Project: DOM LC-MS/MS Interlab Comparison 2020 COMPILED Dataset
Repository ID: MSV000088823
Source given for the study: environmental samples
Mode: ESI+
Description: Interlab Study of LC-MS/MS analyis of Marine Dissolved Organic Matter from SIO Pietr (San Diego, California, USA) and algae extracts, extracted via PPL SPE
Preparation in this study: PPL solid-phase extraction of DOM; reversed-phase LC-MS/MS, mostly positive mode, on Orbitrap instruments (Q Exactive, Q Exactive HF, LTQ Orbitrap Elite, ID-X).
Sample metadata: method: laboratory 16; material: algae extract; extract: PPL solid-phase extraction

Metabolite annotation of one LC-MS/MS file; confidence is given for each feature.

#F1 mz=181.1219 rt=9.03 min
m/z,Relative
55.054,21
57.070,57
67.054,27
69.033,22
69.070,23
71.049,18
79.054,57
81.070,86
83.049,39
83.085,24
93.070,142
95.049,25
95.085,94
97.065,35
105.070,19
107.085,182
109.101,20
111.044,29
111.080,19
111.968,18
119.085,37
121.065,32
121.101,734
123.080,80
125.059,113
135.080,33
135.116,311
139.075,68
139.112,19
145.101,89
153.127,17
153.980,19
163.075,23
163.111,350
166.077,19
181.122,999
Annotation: C11H16O2, seen as [M+H]+. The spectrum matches Dihydroactinidiolide, C1(=O)C=C2C(C)(C)CCCC2(C)O1 (MSI level 2).
Peak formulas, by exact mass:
  55.054 = C4H7+ (C7H10O2 lost)
  57.070 = C4H9+ (C7H8O2 lost)
  67.054 = C5H7+ (C6H10O2 lost)
  69.033 = C4H5O+ (C7H12O lost)
  69.070 = C5H9+ (C6H8O2 lost)
  79.054 = C6H7+ (C5H10O2 lost)
  81.070 = C6H9+ (C5H8O2 lost)
  83.085 = C6H11+ (C5H6O2 lost)
  93.070 = C7H9+ (C4H8O2 lost)
  95.085 = C7H11+ (C4H6O2 lost)
  97.065 = C6H9O+ (C5H8O lost)
  105.070 = C8H9+ (C3H8O2 lost)
  107.085 = C8H11+ (C3H6O2 lost)
  109.101 = C8H13+ (C3H4O2 lost)
  111.044 = C6H7O2+ (C5H10 lost)
  119.085 = C9H11+ (C2H6O2 lost)
  121.065 = C8H9O+ (C3H8O lost)
  121.101 = C9H13+ (C2H4O2 lost)
  123.080 = C8H11O+ (C3H6O lost)
  125.059 = C7H9O2+ (C4H8 lost)
  135.116 = C10H15+ (CH2O2 lost)
  139.075 = C8H11O2+ (C3H6 lost)
  145.101 = C11H13+ (2 H2O lost)
  153.127 = C10H17O+ (CO lost)
  163.111 = C11H15O+ (H2O lost)
  181.122 = precursor

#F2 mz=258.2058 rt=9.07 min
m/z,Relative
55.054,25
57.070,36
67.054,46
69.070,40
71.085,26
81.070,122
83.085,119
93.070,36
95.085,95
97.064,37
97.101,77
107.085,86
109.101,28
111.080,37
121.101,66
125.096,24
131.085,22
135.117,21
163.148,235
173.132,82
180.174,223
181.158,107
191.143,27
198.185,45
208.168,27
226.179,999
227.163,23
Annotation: Composition C14H28NO3+; not identified further.
Peak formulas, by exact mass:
  67.054 = C5H7+ (C9H21NO3 lost)
  69.070 = C5H9+ (C9H19NO3 lost)
  81.070 = C6H9+ (C8H19NO3 lost)
  83.085 = C6H11+ (C8H17NO3 lost)
  95.085 = C7H11+ (C7H17NO3 lost)
  97.101 = C7H13+ (C7H15NO3 lost)
  107.085 = C8H11+ (C6H17NO3 lost)
  121.101 = C9H13+ (C5H15NO3 lost)
  163.148 = C12H19+ (C2H9NO3 lost)
  173.132 = C13H17+ (CH11NO3 lost)
  180.174 = C12H22N+ (C2H6O3 lost)
  181.158 = C12H21O+ (C2H7NO2 lost)
  198.185 = C12H24NO+ (C2H4O2 lost)
  226.179 = C13H24NO2+ (CH4O lost)

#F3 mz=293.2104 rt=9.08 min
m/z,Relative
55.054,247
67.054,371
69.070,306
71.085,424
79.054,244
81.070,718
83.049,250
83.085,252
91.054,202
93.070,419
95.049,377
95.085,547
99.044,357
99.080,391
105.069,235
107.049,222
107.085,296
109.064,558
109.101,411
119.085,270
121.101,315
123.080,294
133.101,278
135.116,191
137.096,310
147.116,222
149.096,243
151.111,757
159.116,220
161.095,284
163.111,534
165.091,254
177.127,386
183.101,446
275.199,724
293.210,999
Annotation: Composition C18H29O3+; not identified further.
Peak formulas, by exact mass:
  55.054 = C4H7+
  67.054 = C5H7+
  69.070 = C5H9+
  71.085 = C5H11+
  79.054 = C6H7+
  81.070 = C6H9+
  83.049 = C5H7O+
  83.085 = C6H11+
  91.054 = C7H7+
  93.070 = C7H9+
  95.049 = C6H7O+ (C12H22O2 lost)
  95.085 = C7H11+ (C11H18O3 lost)
  99.044 = C5H7O2+ (C13H22O lost)
  99.080 = C6H11O+ (C12H18O2 lost)
  105.069 = C8H9+ (C10H20O3 lost)
  107.049 = C7H7O+ (C11H22O2 lost)
  107.085 = C8H11+ (C10H18O3 lost)
  109.064 = C7H9O+ (C11H20O2 lost)
  109.101 = C8H13+ (C10H16O3 lost)
  119.085 = C9H11+ (C9H18O3 lost)
  121.101 = C9H13+ (C9H16O3 lost)
  123.080 = C8H11O+ (C10H18O2 lost)
  133.101 = C10H13+ (C8H16O3 lost)
  135.116 = C10H15+ (C8H14O3 lost)
  137.096 = C9H13O+ (C9H16O2 lost)
  147.116 = C11H15+ (C7H14O3 lost)
  149.096 = C10H13O+ (C8H16O2 lost)
  151.111 = C10H15O+ (C8H14O2 lost)
  159.116 = C12H15+ (C6H14O3 lost)
  161.095 = C11H13O+ (C7H16O2 lost)
  163.111 = C11H15O+ (C7H14O2 lost)
  165.091 = C10H13O2+ (C8H16O lost)
  177.127 = C12H17O+ (C6H12O2 lost)
  183.101 = C10H15O3+ (C8H14 lost)
  275.199 = C18H27O2+ (H2O lost)
  293.210 = precursor

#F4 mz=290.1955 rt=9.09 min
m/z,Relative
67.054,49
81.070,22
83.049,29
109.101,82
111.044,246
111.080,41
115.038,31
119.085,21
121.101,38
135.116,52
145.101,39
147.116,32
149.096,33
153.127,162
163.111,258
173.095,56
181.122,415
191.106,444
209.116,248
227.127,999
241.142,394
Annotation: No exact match. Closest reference: 4-Oxododecanedioic acid, O=C(O)CCCCCCCC(=O)CCC(=O)O ([M+NH4]+ 262.1649), shifted by +28.0313 (+C2H4). That gives C14H24O5 ([M+NH4]+). Treat the relationship as a lead only.
Peak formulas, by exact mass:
  83.049 = C5H7O+
  109.101 = C8H13+ (C6H15NO5 lost)
  111.044 = C6H7O2+ (C8H21NO3 lost)
  111.080 = C7H11O+ (C7H17NO4 lost)
  119.085 = C9H11+ (C5H17NO5 lost)
  121.101 = C9H13+ (C5H15NO5 lost)
  135.116 = C10H15+ (C4H13NO5 lost)
  145.101 = C11H13+ (C3H15NO5 lost)
  147.116 = C11H15+ (C3H13NO5 lost)
  149.096 = C10H13O+ (C4H15NO4 lost)
  153.127 = C10H17O+ (C4H11NO4 lost)
  163.111 = C11H15O+ (C3H13NO4 lost)
  173.095 = C12H13O+ (C2H15NO4 lost)
  181.122 = C11H17O2+ (C3H11NO3 lost)
  191.106 = C12H15O2+ (C2H13NO3 lost)
  209.116 = C12H17O3+ (C2H11NO2 lost)
  227.127 = C12H19O4+ (C2H9NO lost)

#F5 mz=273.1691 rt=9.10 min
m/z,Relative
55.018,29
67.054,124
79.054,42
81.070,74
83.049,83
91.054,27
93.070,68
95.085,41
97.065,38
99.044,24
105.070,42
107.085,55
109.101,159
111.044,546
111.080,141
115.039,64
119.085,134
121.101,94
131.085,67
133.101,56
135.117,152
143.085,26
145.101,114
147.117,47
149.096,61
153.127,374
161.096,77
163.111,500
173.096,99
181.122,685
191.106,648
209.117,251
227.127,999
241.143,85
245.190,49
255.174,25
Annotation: C14H25O5+; most likely C14H24O5 as [M+H]+. No structure assigned.
Peak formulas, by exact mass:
  67.054 = C5H7+
  79.054 = C6H7+ (C8H18O5 lost)
  81.070 = C6H9+ (C8H16O5 lost)
  83.049 = C5H7O+ (C9H18O4 lost)
  93.070 = C7H9+ (C7H16O5 lost)
  95.085 = C7H11+ (C7H14O5 lost)
  105.070 = C8H9+ (C6H16O5 lost)
  107.085 = C8H11+ (C6H14O5 lost)
  109.101 = C8H13+ (C6H12O5 lost)
  111.044 = C6H7O2+ (C8H18O3 lost)
  111.080 = C7H11O+ (C7H14O4 lost)
  115.039 = C5H7O3+ (C9H18O2 lost)
  119.085 = C9H11+ (C5H14O5 lost)
  121.101 = C9H13+ (C5H12O5 lost)
  131.085 = C10H11+ (C4H14O5 lost)
  133.101 = C10H13+ (C4H12O5 lost)
  135.117 = C10H15+ (C4H10O5 lost)
  145.101 = C11H13+ (C3H12O5 lost)
  147.117 = C11H15+ (C3H10O5 lost)
  149.096 = C10H13O+ (C4H12O4 lost)
  153.127 = C10H17O+ (C4H8O4 lost)
  161.096 = C11H13O+ (C3H12O4 lost)
  163.111 = C11H15O+ (C3H10O4 lost)
  173.096 = C12H13O+ (C2H12O4 lost)
  181.122 = C11H17O2+ (C3H8O3 lost)
  191.106 = C12H15O2+ (C2H10O3 lost)
  209.117 = C12H17O3+ (C2H8O2 lost)
  227.127 = C12H19O4+ (C2H6O lost)
  241.143 = C13H21O4+ (CH4O lost)

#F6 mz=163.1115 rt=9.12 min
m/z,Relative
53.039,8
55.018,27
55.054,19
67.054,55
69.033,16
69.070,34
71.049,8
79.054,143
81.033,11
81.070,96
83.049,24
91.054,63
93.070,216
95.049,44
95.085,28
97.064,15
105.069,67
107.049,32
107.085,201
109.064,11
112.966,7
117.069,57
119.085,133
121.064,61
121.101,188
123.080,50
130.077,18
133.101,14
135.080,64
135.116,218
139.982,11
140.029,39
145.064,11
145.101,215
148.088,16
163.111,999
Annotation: Level 3: related to the [M+H-H2O]+ ion of 3-(2-methylpropyl)-3a,4,5,6-tetrahydro-2-benzofuran-1(3h)-one, CC(C)CC1OC(=O)C2=CCCCC21, with -CH2 (-14.0157 Da). Ion formula C11H15O+. Treat the relationship as a lead only. May be an in-source fragment of F3.
Peak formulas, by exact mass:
  53.039 = C4H5+ (C7H10O lost)
  55.018 = C3H3O+ (C8H12 lost)
  55.054 = C4H7+ (C7H8O lost)
  67.054 = C5H7+ (C6H8O lost)
  69.033 = C4H5O+ (C7H10 lost)
  69.070 = C5H9+ (C6H6O lost)
  79.054 = C6H7+ (C5H8O lost)
  81.033 = C5H5O+ (C6H10 lost)
  81.070 = C6H9+ (C5H6O lost)
  83.049 = C5H7O+ (C6H8 lost)
  91.054 = C7H7+ (C4H8O lost)
  93.070 = C7H9+ (C4H6O lost)
  95.049 = C6H7O+ (C5H8 lost)
  95.085 = C7H11+ (C4H4O lost)
  97.064 = C6H9O+ (C5H6 lost)
  105.069 = C8H9+ (C3H6O lost)
  107.049 = C7H7O+ (C4H8 lost)
  107.085 = C8H11+ (C3H4O lost)
  109.064 = C7H9O+ (C4H6 lost)
  117.069 = C9H9+ (C2H6O lost)
  119.085 = C9H11+ (C2H4O lost)
  121.064 = C8H9O+ (C3H6 lost)
  121.101 = C9H13+ (C2H2O lost)
  123.080 = C8H11O+ (C3H4 lost)
  133.101 = C10H13+ (CH2O lost)
  135.080 = C9H11O+ (C2H4 lost)
  135.116 = C10H15+ (CO lost)
  145.101 = C11H13+ (H2O lost)
  163.111 = precursor

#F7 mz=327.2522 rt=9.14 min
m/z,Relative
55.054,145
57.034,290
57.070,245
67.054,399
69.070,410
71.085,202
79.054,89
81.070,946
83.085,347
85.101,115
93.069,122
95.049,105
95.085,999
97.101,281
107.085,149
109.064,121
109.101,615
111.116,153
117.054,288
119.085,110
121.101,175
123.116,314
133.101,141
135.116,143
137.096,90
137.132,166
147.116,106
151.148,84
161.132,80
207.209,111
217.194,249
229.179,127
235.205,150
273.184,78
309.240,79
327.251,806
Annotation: Composition C19H35O4+; not identified further.
Peak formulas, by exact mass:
  55.054 = C4H7+
  57.034 = C3H5O+
  57.070 = C4H9+
  67.054 = C5H7+
  69.070 = C5H9+
  71.085 = C5H11+
  79.054 = C6H7+
  81.070 = C6H9+
  83.085 = C6H11+
  85.101 = C6H13+
  93.069 = C7H9+
  95.049 = C6H7O+
  95.085 = C7H11+
  97.101 = C7H13+
  107.085 = C8H11+
  109.064 = C7H9O+
  109.101 = C8H13+
  111.116 = C8H15+
  117.054 = C5H9O3+
  119.085 = C9H11+
  121.101 = C9H13+
  123.116 = C9H15+
  133.101 = C10H13+ (C9H22O4 lost)
  135.116 = C10H15+ (C9H20O4 lost)
  137.096 = C9H13O+ (C10H22O3 lost)
  137.132 = C10H17+ (C9H18O4 lost)
  147.116 = C11H15+ (C8H20O4 lost)
  151.148 = C11H19+ (C8H16O4 lost)
  161.132 = C12H17+ (C7H18O4 lost)
  207.209 = C15H27+ (C4H8O4 lost)
  217.194 = C16H25+ (C3H10O4 lost)
  229.179 = C13H25O3+ (C6H10O lost)
  235.205 = C16H27O+ (C3H8O3 lost)
  327.251 = precursor

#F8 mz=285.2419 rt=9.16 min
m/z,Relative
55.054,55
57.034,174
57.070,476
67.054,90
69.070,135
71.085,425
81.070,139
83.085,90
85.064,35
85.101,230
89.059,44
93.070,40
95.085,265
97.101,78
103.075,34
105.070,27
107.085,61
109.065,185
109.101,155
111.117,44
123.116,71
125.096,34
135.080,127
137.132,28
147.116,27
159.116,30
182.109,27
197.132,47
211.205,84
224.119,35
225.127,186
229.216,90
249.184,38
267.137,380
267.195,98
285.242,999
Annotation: Composition C17H33O3+; not identified further.
Peak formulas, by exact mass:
  55.054 = C4H7+
  57.034 = C3H5O+
  57.070 = C4H9+
  67.054 = C5H7+
  69.070 = C5H9+
  71.085 = C5H11+
  81.070 = C6H9+
  83.085 = C6H11+
  85.064 = C5H9O+
  85.101 = C6H13+
  93.070 = C7H9+ (C10H24O3 lost)
  95.085 = C7H11+ (C10H22O3 lost)
  97.101 = C7H13+ (C10H20O3 lost)
  103.075 = C5H11O2+ (C12H22O lost)
  105.070 = C8H9+ (C9H24O3 lost)
  107.085 = C8H11+ (C9H22O3 lost)
  109.065 = C7H9O+ (C10H24O2 lost)
  109.101 = C8H13+ (C9H20O3 lost)
  111.117 = C8H15+ (C9H18O3 lost)
  123.116 = C9H15+ (C8H18O3 lost)
  125.096 = C8H13O+ (C9H20O2 lost)
  135.080 = C9H11O+ (C8H22O2 lost)
  137.132 = C10H17+ (C7H16O3 lost)
  147.116 = C11H15+ (C6H18O3 lost)
  211.205 = C14H27O+ (C3H6O2 lost)
  229.216 = C14H29O2+ (C3H4O lost)
  285.242 = precursor

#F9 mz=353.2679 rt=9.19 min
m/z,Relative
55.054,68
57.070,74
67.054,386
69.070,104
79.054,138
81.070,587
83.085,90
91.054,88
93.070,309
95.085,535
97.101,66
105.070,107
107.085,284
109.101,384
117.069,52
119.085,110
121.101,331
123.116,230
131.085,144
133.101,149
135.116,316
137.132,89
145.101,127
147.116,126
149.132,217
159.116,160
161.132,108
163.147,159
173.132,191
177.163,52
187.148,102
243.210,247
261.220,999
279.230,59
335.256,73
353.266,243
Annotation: Composition C21H37O4+; not identified further.
Peak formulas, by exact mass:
  55.054 = C4H7+
  57.070 = C4H9+
  67.054 = C5H7+
  69.070 = C5H9+
  79.054 = C6H7+
  81.070 = C6H9+
  83.085 = C6H11+
  91.054 = C7H7+
  93.070 = C7H9+
  95.085 = C7H11+
  97.101 = C7H13+
  105.070 = C8H9+
  107.085 = C8H11+
  109.101 = C8H13+
  117.069 = C9H9+
  119.085 = C9H11+
  121.101 = C9H13+
  123.116 = C9H15+
  131.085 = C10H11+
  133.101 = C10H13+
  135.116 = C10H15+
  137.132 = C10H17+
  145.101 = C11H13+
  147.116 = C11H15+
  149.132 = C11H17+
  159.116 = C12H15+ (C9H22O4 lost)
  161.132 = C12H17+ (C9H20O4 lost)
  163.147 = C12H19+ (C9H18O4 lost)
  173.132 = C13H17+ (C8H20O4 lost)
  177.163 = C13H21+ (C8H16O4 lost)
  187.148 = C14H19+ (C7H18O4 lost)
  243.210 = C18H27+ (C3H10O4 lost)
  261.220 = C18H29O+ (C3H8O3 lost)
  279.230 = C18H31O2+ (C3H6O2 lost)
  335.256 = C21H35O3+ (H2O lost)
  353.266 = precursor

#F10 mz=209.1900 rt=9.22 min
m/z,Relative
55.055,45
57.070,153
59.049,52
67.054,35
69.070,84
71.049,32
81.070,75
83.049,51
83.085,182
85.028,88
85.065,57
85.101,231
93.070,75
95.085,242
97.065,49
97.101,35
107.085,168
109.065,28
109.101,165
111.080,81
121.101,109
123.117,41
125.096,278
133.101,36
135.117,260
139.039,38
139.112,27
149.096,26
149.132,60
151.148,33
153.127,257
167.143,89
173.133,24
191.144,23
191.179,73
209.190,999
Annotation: Composition C14H25O+; not identified further.
Peak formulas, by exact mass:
  55.055 = C4H7+ (C10H18O lost)
  57.070 = C4H9+ (C10H16O lost)
  59.049 = C3H7O+ (C11H18 lost)
  67.054 = C5H7+ (C9H18O lost)
  69.070 = C5H9+ (C9H16O lost)
  71.049 = C4H7O+ (C10H18 lost)
  81.070 = C6H9+ (C8H16O lost)
  83.049 = C5H7O+ (C9H18 lost)
  83.085 = C6H11+ (C8H14O lost)
  85.065 = C5H9O+ (C9H16 lost)
  85.101 = C6H13+ (C8H12O lost)
  93.070 = C7H9+ (C7H16O lost)
  95.085 = C7H11+ (C7H14O lost)
  97.065 = C6H9O+ (C8H16 lost)
  97.101 = C7H13+ (C7H12O lost)
  107.085 = C8H11+ (C6H14O lost)
  109.065 = C7H9O+ (C7H16 lost)
  109.101 = C8H13+ (C6H12O lost)
  111.080 = C7H11O+ (C7H14 lost)
  121.101 = C9H13+ (C5H12O lost)
  123.117 = C9H15+ (C5H10O lost)
  125.096 = C8H13O+ (C6H12 lost)
  135.117 = C10H15+ (C4H10O lost)
  139.112 = C9H15O+ (C5H10 lost)
  149.132 = C11H17+ (C3H8O lost)
  151.148 = C11H19+ (C3H6O lost)
  153.127 = C10H17O+ (C4H8 lost)
  167.143 = C11H19O+ (C3H6 lost)
  191.179 = C14H23+ (H2O lost)
  209.190 = precursor
Structure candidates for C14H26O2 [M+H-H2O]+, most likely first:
  2,4,7,9-Tetramethyl-5-decyne-4,7-diol, CC(C)CC(C)(O)C#CC(C)(O)CC(C)C (0.30)
  something else (0.70)

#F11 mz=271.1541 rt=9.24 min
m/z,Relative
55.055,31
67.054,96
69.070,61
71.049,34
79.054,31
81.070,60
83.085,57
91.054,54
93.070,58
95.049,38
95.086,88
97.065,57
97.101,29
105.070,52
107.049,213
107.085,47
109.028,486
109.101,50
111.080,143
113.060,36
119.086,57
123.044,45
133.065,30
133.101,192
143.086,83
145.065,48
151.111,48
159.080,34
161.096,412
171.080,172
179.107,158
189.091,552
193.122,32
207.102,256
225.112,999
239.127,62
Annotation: C14H23O5+; most likely C14H22O5 as [M+H]+. No structure assigned.
Peak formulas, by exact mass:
  67.054 = C5H7+
  69.070 = C5H9+
  81.070 = C6H9+ (C8H14O5 lost)
  83.085 = C6H11+ (C8H12O5 lost)
  91.054 = C7H7+ (C7H16O5 lost)
  93.070 = C7H9+ (C7H14O5 lost)
  95.086 = C7H11+ (C7H12O5 lost)
  97.065 = C6H9O+ (C8H14O4 lost)
  105.070 = C8H9+ (C6H14O5 lost)
  107.049 = C7H7O+ (C7H16O4 lost)
  107.085 = C8H11+ (C6H12O5 lost)
  109.028 = C6H5O2+ (C8H18O3 lost)
  109.101 = C8H13+ (C6H10O5 lost)
  111.080 = C7H11O+ (C7H12O4 lost)
  119.086 = C9H11+ (C5H12O5 lost)
  123.044 = C7H7O2+ (C7H16O3 lost)
  133.101 = C10H13+ (C4H10O5 lost)
  143.086 = C11H11+ (C3H12O5 lost)
  145.065 = C10H9O+ (C4H14O4 lost)
  151.111 = C10H15O+ (C4H8O4 lost)
  161.096 = C11H13O+ (C3H10O4 lost)
  171.080 = C12H11O+ (C2H12O4 lost)
  179.107 = C11H15O2+ (C3H8O3 lost)
  189.091 = C12H13O2+ (C2H10O3 lost)
  207.102 = C12H15O3+ (C2H8O2 lost)
  225.112 = C12H17O4+ (C2H6O lost)
  239.127 = C13H19O4+ (CH4O lost)

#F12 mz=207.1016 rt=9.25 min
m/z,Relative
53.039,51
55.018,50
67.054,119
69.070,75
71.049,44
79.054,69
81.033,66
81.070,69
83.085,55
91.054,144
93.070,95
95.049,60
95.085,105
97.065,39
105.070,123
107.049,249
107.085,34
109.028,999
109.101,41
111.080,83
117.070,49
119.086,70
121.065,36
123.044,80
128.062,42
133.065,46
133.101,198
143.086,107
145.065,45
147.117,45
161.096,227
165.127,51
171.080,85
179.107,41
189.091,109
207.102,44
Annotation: Composition C12H15O3+; not identified further. Co-elutes with F11, which gives this ion as a fragment: possibly formed in the source.
Peak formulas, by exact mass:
  53.039 = C4H5+ (C8H10O3 lost)
  55.018 = C3H3O+ (C9H12O2 lost)
  67.054 = C5H7+ (C7H8O3 lost)
  69.070 = C5H9+ (C7H6O3 lost)
  71.049 = C4H7O+ (C8H8O2 lost)
  79.054 = C6H7+ (C6H8O3 lost)
  81.033 = C5H5O+ (C7H10O2 lost)
  81.070 = C6H9+ (C6H6O3 lost)
  83.085 = C6H11+ (C6H4O3 lost)
  91.054 = C7H7+ (C5H8O3 lost)
  93.070 = C7H9+ (C5H6O3 lost)
  95.049 = C6H7O+ (C6H8O2 lost)
  95.085 = C7H11+ (C5H4O3 lost)
  105.070 = C8H9+ (C4H6O3 lost)
  107.049 = C7H7O+ (C5H8O2 lost)
  109.028 = C6H5O2+ (C6H10O lost)
  109.101 = C8H13+ (C4H2O3 lost)
  111.080 = C7H11O+ (C5H4O2 lost)
  117.070 = C9H9+ (C3H6O3 lost)
  119.086 = C9H11+ (C3H4O3 lost)
  123.044 = C7H7O2+ (C5H8O lost)
  133.065 = C9H9O+ (C3H6O2 lost)
  133.101 = C10H13+ (C2H2O3 lost)
  143.086 = C11H11+ (CH2O2 + H2O lost)
  145.065 = C10H9O+ (C2H6O2 lost)
  161.096 = C11H13O+ (CH2O2 lost)
  171.080 = C12H11O+ (2 H2O lost)
  179.107 = C11H15O2+ (CO lost)
  189.091 = C12H13O2+ (H2O lost)
  207.102 = precursor

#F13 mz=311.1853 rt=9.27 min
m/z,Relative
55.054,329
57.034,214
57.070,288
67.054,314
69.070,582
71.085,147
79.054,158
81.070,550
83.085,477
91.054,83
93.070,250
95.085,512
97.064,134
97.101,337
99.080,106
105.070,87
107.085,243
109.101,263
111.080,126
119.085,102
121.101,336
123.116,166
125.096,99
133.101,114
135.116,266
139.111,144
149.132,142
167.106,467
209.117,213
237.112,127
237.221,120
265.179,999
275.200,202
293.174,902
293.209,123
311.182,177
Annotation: Composition C17H27O5+; not identified further.
Peak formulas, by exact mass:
  55.054 = C4H7+
  57.034 = C3H5O+
  57.070 = C4H9+
  67.054 = C5H7+
  69.070 = C5H9+
  71.085 = C5H11+
  79.054 = C6H7+
  81.070 = C6H9+
  83.085 = C6H11+
  91.054 = C7H7+
  93.070 = C7H9+
  95.085 = C7H11+
  97.064 = C6H9O+
  97.101 = C7H13+
  99.080 = C6H11O+
  105.070 = C8H9+
  107.085 = C8H11+
  109.101 = C8H13+
  111.080 = C7H11O+
  119.085 = C9H11+ (C8H16O5 lost)
  121.101 = C9H13+ (C8H14O5 lost)
  123.116 = C9H15+ (C8H12O5 lost)
  125.096 = C8H13O+ (C9H14O4 lost)
  133.101 = C10H13+ (C7H14O5 lost)
  135.116 = C10H15+ (C7H12O5 lost)
  139.111 = C9H15O+ (C8H12O4 lost)
  149.132 = C11H17+ (C6H10O5 lost)
  167.106 = C10H15O2+ (C7H12O3 lost)
  209.117 = C12H17O3+ (C5H10O2 lost)
  237.112 = C13H17O4+ (C4H10O lost)
  265.179 = C16H25O3+ (CH2O2 lost)
  293.174 = C17H25O4+ (H2O lost)
  311.182 = precursor

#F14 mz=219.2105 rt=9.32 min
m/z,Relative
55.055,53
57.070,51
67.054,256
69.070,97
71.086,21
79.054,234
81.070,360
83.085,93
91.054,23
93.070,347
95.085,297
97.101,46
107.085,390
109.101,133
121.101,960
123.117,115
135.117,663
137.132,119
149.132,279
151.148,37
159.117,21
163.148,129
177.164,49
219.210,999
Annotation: Composition C16H27+; not identified further. Possibly formed in the source.
Peak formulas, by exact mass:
  55.055 = C4H7+ (C12H20 lost)
  57.070 = C4H9+ (C12H18 lost)
  67.054 = C5H7+ (C11H20 lost)
  69.070 = C5H9+ (C11H18 lost)
  79.054 = C6H7+ (C10H20 lost)
  81.070 = C6H9+ (C10H18 lost)
  83.085 = C6H11+ (C10H16 lost)
  93.070 = C7H9+ (C9H18 lost)
  95.085 = C7H11+ (C9H16 lost)
  97.101 = C7H13+ (C9H14 lost)
  107.085 = C8H11+ (C8H16 lost)
  109.101 = C8H13+ (C8H14 lost)
  121.101 = C9H13+ (C7H14 lost)
  123.117 = C9H15+ (C7H12 lost)
  135.117 = C10H15+ (C6H12 lost)
  137.132 = C10H17+ (C6H10 lost)
  149.132 = C11H17+ (C5H10 lost)
  163.148 = C12H19+ (C4H8 lost)
  177.164 = C13H21+ (C3H6 lost)
  219.210 = precursor

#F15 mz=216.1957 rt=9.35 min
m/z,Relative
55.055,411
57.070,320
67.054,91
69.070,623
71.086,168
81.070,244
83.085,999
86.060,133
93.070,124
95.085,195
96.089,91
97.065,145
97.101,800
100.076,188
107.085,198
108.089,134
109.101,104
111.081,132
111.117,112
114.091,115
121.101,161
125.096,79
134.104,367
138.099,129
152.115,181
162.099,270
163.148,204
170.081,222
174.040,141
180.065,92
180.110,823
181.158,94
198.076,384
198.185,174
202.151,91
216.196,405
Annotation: Composition C12H26NO2+; not identified further.
Peak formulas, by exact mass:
  55.055 = C4H7+ (C8H19NO2 lost)
  57.070 = C4H9+ (C8H17NO2 lost)
  67.054 = C5H7+ (C7H19NO2 lost)
  69.070 = C5H9+ (C7H17NO2 lost)
  71.086 = C5H11+ (C7H15NO2 lost)
  81.070 = C6H9+ (C6H17NO2 lost)
  83.085 = C6H11+ (C6H15NO2 lost)
  93.070 = C7H9+ (C5H17NO2 lost)
  95.085 = C7H11+ (C5H15NO2 lost)
  97.065 = C6H9O+ (C6H17NO lost)
  97.101 = C7H13+ (C5H13NO2 lost)
  107.085 = C8H11+ (C4H15NO2 lost)
  109.101 = C8H13+ (C4H13NO2 lost)
  111.081 = C7H11O+ (C5H15NO lost)
  111.117 = C8H15+ (C4H11NO2 lost)
  121.101 = C9H13+ (C3H13NO2 lost)
  163.148 = C12H19+ (2 H2O + NH3 lost)
  181.158 = C12H21O+ (H2O + NH3 lost)
  198.185 = C12H24NO+ (H2O lost)
  216.196 = precursor

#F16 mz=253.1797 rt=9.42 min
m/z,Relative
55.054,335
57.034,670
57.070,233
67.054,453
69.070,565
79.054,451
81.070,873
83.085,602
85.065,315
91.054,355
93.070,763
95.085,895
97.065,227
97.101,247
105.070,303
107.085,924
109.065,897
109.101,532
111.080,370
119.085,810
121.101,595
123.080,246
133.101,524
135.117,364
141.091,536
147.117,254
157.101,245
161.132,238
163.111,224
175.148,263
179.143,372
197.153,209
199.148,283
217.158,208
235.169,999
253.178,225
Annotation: Composition C15H25O3+; not identified further.
Peak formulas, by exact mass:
  55.054 = C4H7+ (C11H18O3 lost)
  57.034 = C3H5O+ (C12H20O2 lost)
  57.070 = C4H9+ (C11H16O3 lost)
  67.054 = C5H7+ (C10H18O3 lost)
  69.070 = C5H9+ (C10H16O3 lost)
  79.054 = C6H7+ (C9H18O3 lost)
  81.070 = C6H9+ (C9H16O3 lost)
  83.085 = C6H11+ (C9H14O3 lost)
  85.065 = C5H9O+ (C10H16O2 lost)
  91.054 = C7H7+ (C8H18O3 lost)
  93.070 = C7H9+ (C8H16O3 lost)
  95.085 = C7H11+ (C8H14O3 lost)
  97.065 = C6H9O+ (C9H16O2 lost)
  97.101 = C7H13+ (C8H12O3 lost)
  105.070 = C8H9+ (C7H16O3 lost)
  107.085 = C8H11+ (C7H14O3 lost)
  109.065 = C7H9O+ (C8H16O2 lost)
  109.101 = C8H13+ (C7H12O3 lost)
  111.080 = C7H11O+ (C8H14O2 lost)
  119.085 = C9H11+ (C6H14O3 lost)
  121.101 = C9H13+ (C6H12O3 lost)
  123.080 = C8H11O+ (C7H14O2 lost)
  133.101 = C10H13+ (C5H12O3 lost)
  135.117 = C10H15+ (C5H10O3 lost)
  141.091 = C8H13O2+ (C7H12O lost)
  147.117 = C11H15+ (C4H10O3 lost)
  157.101 = C12H13+ (C3H12O3 lost)
  161.132 = C12H17+ (C3H8O3 lost)
  163.111 = C11H15O+ (C4H10O2 lost)
  175.148 = C13H19+ (C2H6O3 lost)
  179.143 = C12H19O+ (C3H6O2 lost)
  197.153 = C12H21O2+ (C3H4O lost)
  199.148 = C15H19+ (3 H2O lost)
  217.158 = C15H21O+ (2 H2O lost)
  235.169 = C15H23O2+ (H2O lost)
  253.178 = precursor

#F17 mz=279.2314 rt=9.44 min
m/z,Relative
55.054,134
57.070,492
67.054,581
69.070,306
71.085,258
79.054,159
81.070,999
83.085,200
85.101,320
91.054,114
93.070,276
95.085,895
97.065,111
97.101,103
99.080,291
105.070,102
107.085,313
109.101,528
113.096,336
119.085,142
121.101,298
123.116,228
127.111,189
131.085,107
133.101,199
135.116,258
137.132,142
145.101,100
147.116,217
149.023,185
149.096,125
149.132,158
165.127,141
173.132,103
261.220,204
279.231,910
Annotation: Composition C18H31O2+; not identified further.
Peak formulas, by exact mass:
  55.054 = C4H7+
  57.070 = C4H9+
  67.054 = C5H7+
  69.070 = C5H9+
  71.085 = C5H11+
  79.054 = C6H7+
  81.070 = C6H9+ (C12H22O2 lost)
  83.085 = C6H11+ (C12H20O2 lost)
  85.101 = C6H13+ (C12H18O2 lost)
  91.054 = C7H7+ (C11H24O2 lost)
  93.070 = C7H9+ (C11H22O2 lost)
  95.085 = C7H11+ (C11H20O2 lost)
  97.065 = C6H9O+ (C12H22O lost)
  97.101 = C7H13+ (C11H18O2 lost)
  99.080 = C6H11O+ (C12H20O lost)
  105.070 = C8H9+ (C10H22O2 lost)
  107.085 = C8H11+ (C10H20O2 lost)
  109.101 = C8H13+ (C10H18O2 lost)
  113.096 = C7H13O+ (C11H18O lost)
  119.085 = C9H11+ (C9H20O2 lost)
  121.101 = C9H13+ (C9H18O2 lost)
  123.116 = C9H15+ (C9H16O2 lost)
  127.111 = C8H15O+ (C10H16O lost)
  131.085 = C10H11+ (C8H20O2 lost)
  133.101 = C10H13+ (C8H18O2 lost)
  135.116 = C10H15+ (C8H16O2 lost)
  137.132 = C10H17+ (C8H14O2 lost)
  145.101 = C11H13+ (C7H18O2 lost)
  147.116 = C11H15+ (C7H16O2 lost)
  149.096 = C10H13O+ (C8H18O lost)
  149.132 = C11H17+ (C7H14O2 lost)
  165.127 = C11H17O+ (C7H14O lost)
  261.220 = C18H29O+ (H2O lost)
  279.231 = precursor

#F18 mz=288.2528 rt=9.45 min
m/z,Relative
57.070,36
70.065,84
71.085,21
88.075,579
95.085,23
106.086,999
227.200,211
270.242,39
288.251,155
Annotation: Lauryl diethanolamide, C16H33NO3, [M+H]+, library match (level 2). SMILES CCCCCCCCCCCC(=O)N(CCO)CCO Chain, branch and double-bond positions are not determined.
Peak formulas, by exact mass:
  57.070 = C4H9+
  70.065 = C4H8N+
  71.085 = C5H11+
  88.075 = C4H10NO+
  95.085 = C7H11+ (C9H23NO3 lost)
  106.086 = C4H12NO2+ (C12H22O lost)
  227.200 = C14H27O2+ (C2H7NO lost)
  270.242 = C16H32NO2+ (H2O lost)
  288.251 = precursor
